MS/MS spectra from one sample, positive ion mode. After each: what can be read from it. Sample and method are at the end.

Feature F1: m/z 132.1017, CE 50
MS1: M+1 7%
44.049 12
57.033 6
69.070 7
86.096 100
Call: Level 3: C6H13NO2 | [M+H]+ | Leucine or isomer | CC(C)CC(N)C(=O)O Alternative with the same formula: Norleucine (CCCCC(N)C(=O)O). Compound class: Carboxylic acids and derivatives. RT = 7.6 min.
Annotated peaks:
44.049: C2H6N+
69.070: C5H9+
86.096: C5H12N+

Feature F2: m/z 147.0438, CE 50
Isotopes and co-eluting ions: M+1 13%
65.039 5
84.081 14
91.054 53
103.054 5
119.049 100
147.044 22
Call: Formula only (level 4): ion C9H7O2+; adduct uncertain. RT = 7.5 min.
Annotated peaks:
65.039: C5H5+
91.054: C7H7+
103.054: C8H7+
119.049: C8H7O+
147.044: C9H7O2+ (precursor)

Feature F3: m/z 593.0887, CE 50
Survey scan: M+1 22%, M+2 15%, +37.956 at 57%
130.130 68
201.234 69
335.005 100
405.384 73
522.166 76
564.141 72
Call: No confident match or formula. RT = 7.6 min

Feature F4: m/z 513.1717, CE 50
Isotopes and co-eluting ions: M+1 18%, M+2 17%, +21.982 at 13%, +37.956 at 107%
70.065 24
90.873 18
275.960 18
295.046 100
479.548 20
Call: Unassigned. RT = 7.5 min

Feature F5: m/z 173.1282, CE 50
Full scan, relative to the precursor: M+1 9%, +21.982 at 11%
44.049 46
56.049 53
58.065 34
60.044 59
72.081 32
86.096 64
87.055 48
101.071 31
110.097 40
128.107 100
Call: Ion formula C8H17N2O2+; adduct and structure open. RT = 7.6 min.
Annotated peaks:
44.049: C2H6N+
56.049: C3H6N+
58.065: C3H8N+
60.044: C2H6NO+
72.081: C4H10N+
86.096: C5H12N+
87.055: C3H7N2O+
101.071: C4H9N2O+
110.097: C7H12N+
128.107: C7H14NO+

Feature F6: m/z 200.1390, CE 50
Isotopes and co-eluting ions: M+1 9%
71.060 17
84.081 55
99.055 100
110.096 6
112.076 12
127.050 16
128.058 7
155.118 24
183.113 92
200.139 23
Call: Ion formula C9H18N3O2+; adduct and structure open. Likely class: Carboxylic acids and derivatives. RT = 7.5 min.
Candidates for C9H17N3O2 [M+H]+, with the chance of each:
0.27 3-(4-aminobutyl)-6-methylpiperazine-2,5-dione, CC1NC(=O)C(CCCCN)NC1=O
0.73 not listed
Annotated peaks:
71.060: C3H7N2+
84.081: C5H10N+
99.055: C4H7N2O+
110.096: C7H12N+
112.076: C6H10NO+
127.050: C5H7N2O2+
155.118: C8H15N2O+
183.113: C9H15N2O2+
200.139: C9H18N3O2+ (precursor)

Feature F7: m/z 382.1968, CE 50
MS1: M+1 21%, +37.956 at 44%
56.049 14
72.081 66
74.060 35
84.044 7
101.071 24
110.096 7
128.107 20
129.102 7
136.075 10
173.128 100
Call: C18H28N3O6+; most likely C18H27N3O6 as [M+H]+. No structure assigned. Likely class: Polypeptides. RT = 7.6 min.
Candidates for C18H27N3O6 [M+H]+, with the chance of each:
0.50 Thr-Val-Tyr, CC(C)C(NC(=O)C(N)C(C)O)C(=O)NC(Cc1ccc(O)cc1)C(=O)O
0.04 Val-Thr-Tyr, CC(C)C(N)C(=O)NC(C(=O)NC(Cc1ccc(O)cc1)C(=O)O)C(C)O
0.46 not listed
Annotated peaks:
56.049: C3H6N+
72.081: C4H10N+
74.060: C3H8NO+
84.044: C4H6NO+
101.071: C4H9N2O+
110.096: C7H12N+
128.107: C7H14NO+
129.102: C6H13N2O+
136.075: C8H10NO+
173.128: C8H17N2O2+

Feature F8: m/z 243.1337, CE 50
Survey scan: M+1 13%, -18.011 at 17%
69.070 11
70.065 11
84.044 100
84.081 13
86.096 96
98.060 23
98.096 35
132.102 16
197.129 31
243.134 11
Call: Ion formula C11H19N2O4+; adduct and structure open. Likely class: Carboxylic acids and derivatives. RT = 7.5 min.
Annotated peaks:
69.070: C5H9+
70.065: C4H8N+
84.044: C4H6NO+
84.081: C5H10N+
86.096: C5H12N+
98.060: C5H8NO+
98.096: C6H12N+
132.102: C6H14NO2+
197.129: C10H17N2O2+
243.134: C11H19N2O4+ (precursor)

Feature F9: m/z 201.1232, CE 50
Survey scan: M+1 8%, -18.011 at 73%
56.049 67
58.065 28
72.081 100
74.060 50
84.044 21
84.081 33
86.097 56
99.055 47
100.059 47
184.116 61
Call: Ion formula C9H17N2O3+; adduct and structure open. RT = 7.6 min.
Candidates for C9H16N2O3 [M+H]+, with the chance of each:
0.15 3-[(1R)-1-hydroxyethyl]-6-propan-2-ylpiperazine-2,5-dione, CC(C)C1NC(=O)C(C(C)O)NC1=O
0.85 not listed
Annotated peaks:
56.049: C3H6N+
58.065: C3H8N+
72.081: C4H10N+
74.060: C3H8NO+
84.044: C4H6NO+
84.081: C5H10N+
86.097: C5H12N+
99.055: C4H7N2O+

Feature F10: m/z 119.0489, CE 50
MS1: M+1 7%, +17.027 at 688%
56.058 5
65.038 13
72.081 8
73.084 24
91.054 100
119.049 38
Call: Ion formula C8H7O+; adduct and structure open. RT = 7.6 min.
Candidates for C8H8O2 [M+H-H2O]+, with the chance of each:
0.30 Phenylacetic acid, O=C(O)Cc1ccccc1
0.70 not listed
Annotated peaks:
65.038: C5H5+
91.054: C7H7+
119.049: C8H7O+ (precursor)

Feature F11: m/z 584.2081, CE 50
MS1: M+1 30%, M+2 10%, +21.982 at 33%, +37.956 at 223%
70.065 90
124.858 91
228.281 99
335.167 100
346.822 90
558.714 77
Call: Unknown. RT = 7.5 min

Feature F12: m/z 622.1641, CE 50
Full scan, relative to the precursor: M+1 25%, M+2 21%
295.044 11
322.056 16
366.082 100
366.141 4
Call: No confident match or formula. RT = 7.5 min

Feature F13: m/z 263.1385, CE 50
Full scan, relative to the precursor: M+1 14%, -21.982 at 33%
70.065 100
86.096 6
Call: Ion formula probably C14H19N2O3+. RT = 7.6 min.
Annotated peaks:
70.065: C4H8N+
86.096: C5H12N+

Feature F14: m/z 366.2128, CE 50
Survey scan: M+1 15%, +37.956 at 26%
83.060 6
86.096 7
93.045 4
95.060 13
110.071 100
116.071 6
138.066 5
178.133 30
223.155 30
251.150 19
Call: C17H28N5O4+; most likely C17H27N5O4 as [M+H]+. No structure assigned. Likely class: Carboxylic acids and derivatives. RT = 7.5 min.
Candidates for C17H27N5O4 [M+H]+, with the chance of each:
0.44 CC(C)CC(NC(=O)C(N)Cc1cnc[nH]1)C(=O)N1CCCC1C(=O)O
0.16 CCC(C)C(NC(=O)C(N)Cc1cnc[nH]1)C(=O)N1CCCC1C(=O)O
0.40 not listed
Annotated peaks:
83.060: C4H7N2+
86.096: C5H12N+
93.045: C5H5N2+
95.060: C5H7N2+
110.071: C5H8N3+
116.071: C5H10NO2+
138.066: C6H8N3O+
178.133: C10H16N3+
223.155: C11H19N4O+
251.150: C12H19N4O2+

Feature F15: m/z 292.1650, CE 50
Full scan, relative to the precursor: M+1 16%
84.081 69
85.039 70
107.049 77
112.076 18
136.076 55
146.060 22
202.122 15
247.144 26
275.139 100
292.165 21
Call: Ion formula C15H22N3O3+; adduct and structure open. Likely class: Carboxylic acids and derivatives. RT = 7.5 min.
Annotated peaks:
84.081: C5H10N+
85.039: C3H5N2O+
107.049: C7H7O+
112.076: C6H10NO+
136.076: C8H10NO+
146.060: C9H8NO+
202.122: C13H16NO+
247.144: C14H19N2O2+
275.139: C15H19N2O3+
292.165: C15H22N3O3+ (precursor)

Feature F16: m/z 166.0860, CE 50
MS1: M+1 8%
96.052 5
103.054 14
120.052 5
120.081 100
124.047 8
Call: [M+H]+ of Phenylalanine (C9H11NO2); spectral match. NC(Cc1ccccc1)C(=O)O Regioisomers cannot be ruled out by MS2. Belongs to Organic acids and derivatives > Carboxylic acids and derivatives. RT = 7.6 min.
Annotated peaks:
103.054: C8H7+
120.081: C8H10N+

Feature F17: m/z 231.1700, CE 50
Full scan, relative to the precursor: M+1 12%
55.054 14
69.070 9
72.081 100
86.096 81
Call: Neutral formula C11H22N2O3 ([M+H]+); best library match ValylIsoleucine, SMILES CCC(C)C(NC(=O)C(N)C(C)C)C(=O)O. Stereochemistry is not determined. Belongs to Organic acids and derivatives > Carboxylic acids and derivatives. RT = 7.5 min.
Annotated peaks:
55.054: C4H7+
72.081: C4H10N+
86.096: C5H12N+

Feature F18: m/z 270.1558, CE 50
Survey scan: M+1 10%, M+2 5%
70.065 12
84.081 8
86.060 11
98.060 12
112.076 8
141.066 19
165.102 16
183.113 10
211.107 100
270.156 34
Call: C11H20N5O3+; most likely C11H19N5O3 as [M+H]+. No structure assigned. Likely class: Carboxylic acids and derivatives. RT = 7.6 min.
Candidates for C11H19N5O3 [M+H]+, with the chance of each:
0.20 N=C(N)NCCCC1NC(=O)C2CC(O)CN2C1=O (in silico)
0.80 not listed
Annotated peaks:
70.065: C4H8N+
84.081: C5H10N+
86.060: C4H8NO+
98.060: C5H8NO+
112.076: C6H10NO+
141.066: C6H9N2O2+
165.102: C9H13N2O+
183.113: C9H15N2O2+
211.107: C10H15N2O3+
270.156: C11H20N5O3+ (precursor)

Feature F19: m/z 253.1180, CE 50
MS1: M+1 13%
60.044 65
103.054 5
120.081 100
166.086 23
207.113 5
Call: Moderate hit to Ser-phe, NC(CO)C(=O)NC(Cc1ccccc1)C(=O)O; C12H16N2O4 as [M+H]+. The formula is firmer than the structure. Belongs to Carboxylic acids and derivatives. RT = 7.5 min.
Annotated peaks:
60.044: C2H6NO+
120.081: C8H10N+
166.086: C9H12NO2+
207.113: C11H15N2O2+

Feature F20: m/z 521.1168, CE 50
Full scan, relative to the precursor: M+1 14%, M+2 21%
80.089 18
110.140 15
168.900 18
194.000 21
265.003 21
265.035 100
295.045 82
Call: No annotation. RT = 7.5 min

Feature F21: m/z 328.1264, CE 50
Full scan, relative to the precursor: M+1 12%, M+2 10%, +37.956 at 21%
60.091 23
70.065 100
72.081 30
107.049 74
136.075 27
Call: Ion formula C12H23KN3O5+; adduct and structure open. This ion alone may not settle the call. RT = 7.5 min.
Annotated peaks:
70.065: C4H8N+
72.081: C4H10N+
107.049: C7H7O+
136.075: C8H10NO+

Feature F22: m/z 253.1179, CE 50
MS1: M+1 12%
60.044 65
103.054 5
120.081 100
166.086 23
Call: C12H16N2O4, [M+H]+: Ser-phe or an isomer (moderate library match). O=C(O)C(Cc1ccccc1)NC(=O)C(N)CO. (Organic acids and derivatives > Carboxylic acids and derivatives). RT = 7.6 min.
Annotated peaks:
60.044: C2H6NO+
120.081: C8H10N+
166.086: C9H12NO2+

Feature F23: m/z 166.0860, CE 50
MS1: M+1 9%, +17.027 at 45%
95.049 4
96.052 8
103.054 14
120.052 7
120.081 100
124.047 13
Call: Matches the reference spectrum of Phenylalanine. Formula C9H11NO2, ion [M+H]+, structure NC(Cc1ccccc1)C(=O)O. Class: Organic acids and derivatives / Carboxylic acids and derivatives. Co-elutes with F19, which gives this ion as a fragment: possibly formed in the source. RT = 7.5 min.
Annotated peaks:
103.054: C8H7+
120.081: C8H10N+

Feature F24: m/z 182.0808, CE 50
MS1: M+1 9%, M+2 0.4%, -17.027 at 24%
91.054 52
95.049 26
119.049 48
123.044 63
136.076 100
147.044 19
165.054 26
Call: [M+H]+, C9H11NO3, NC(Cc1ccc(O)cc1)C(=O)O, Tyrosine [level 2]. Compound class: Organic acids and derivatives / Carboxylic acids and derivatives. RT = 7.5 min.
Annotated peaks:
91.054: C7H7+
95.049: C6H7O+
119.049: C8H7O+
123.044: C7H7O2+
136.076: C8H10NO+
147.044: C9H7O2+
165.054: C9H9O3+

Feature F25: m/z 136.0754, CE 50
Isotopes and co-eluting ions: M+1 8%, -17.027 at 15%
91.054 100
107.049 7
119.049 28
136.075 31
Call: Ion formula C8H10NO+; adduct and structure open. Possibly formed in the source. RT = 7.5 min.
Annotated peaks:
91.054: C7H7+
107.049: C7H7O+
119.049: C8H7O+
136.075: C8H10NO+ (precursor)

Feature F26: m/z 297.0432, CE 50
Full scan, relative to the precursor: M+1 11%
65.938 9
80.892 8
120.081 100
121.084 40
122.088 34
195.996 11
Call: No confident match or formula. RT = 7.5 min

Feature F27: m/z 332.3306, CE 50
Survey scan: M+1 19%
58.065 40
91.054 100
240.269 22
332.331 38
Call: Ion formula C23H42N+; adduct and structure open. Likely class: Benzene and substituted derivatives. RT = 7.5 min.
Annotated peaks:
58.065: C3H8N+
91.054: C7H7+
240.269: C16H34N+
332.331: C23H42N+ (precursor)

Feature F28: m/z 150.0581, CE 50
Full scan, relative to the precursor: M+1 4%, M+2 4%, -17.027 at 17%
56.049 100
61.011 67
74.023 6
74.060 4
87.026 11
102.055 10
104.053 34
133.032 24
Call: C5H11NO2S, seen as [M+H]+. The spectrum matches Methionine, CSCCC(N)C(=O)O (MSI level 2). Regioisomers cannot be ruled out by MS2. Class: Carboxylic acids and derivatives. RT = 7.5 min.
Annotated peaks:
56.049: C3H6N+
61.011: C2H5S+
74.023: C2H4NO2+
74.060: C3H8NO+
87.026: C4H7S+
102.055: C4H8NO2+
104.053: C4H10NS+
133.032: C5H9O2S+

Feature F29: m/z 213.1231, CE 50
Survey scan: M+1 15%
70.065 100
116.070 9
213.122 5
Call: C10H17N2O3+; most likely C10H16N2O3 as [M+H]+. No structure assigned. Likely class: Carboxylic acids and derivatives. RT = 7.5 min.
Candidates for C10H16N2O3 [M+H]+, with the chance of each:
0.36 Pro-Pro, O=C(O)C1CCCN1C(=O)C1CCCN1
0.64 not listed
Annotated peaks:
70.065: C4H8N+
116.070: C5H10NO2+
213.122: C10H17N2O3+ (precursor)

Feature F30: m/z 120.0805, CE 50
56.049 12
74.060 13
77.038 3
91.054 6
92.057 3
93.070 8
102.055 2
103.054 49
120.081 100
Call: Ion formula C8H10N+; adduct and structure open. Possibly formed in the source. RT = 7.5 min.
Annotated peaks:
56.049: C3H6N+
77.038: C6H5+
91.054: C7H7+
93.070: C7H9+
103.054: C8H7+
120.081: C8H10N+ (precursor)

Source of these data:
Acquired on: Thermo Orbitrap Exploris 240
Run type: pooled QC
Run details: material: Bacterial cells
Title: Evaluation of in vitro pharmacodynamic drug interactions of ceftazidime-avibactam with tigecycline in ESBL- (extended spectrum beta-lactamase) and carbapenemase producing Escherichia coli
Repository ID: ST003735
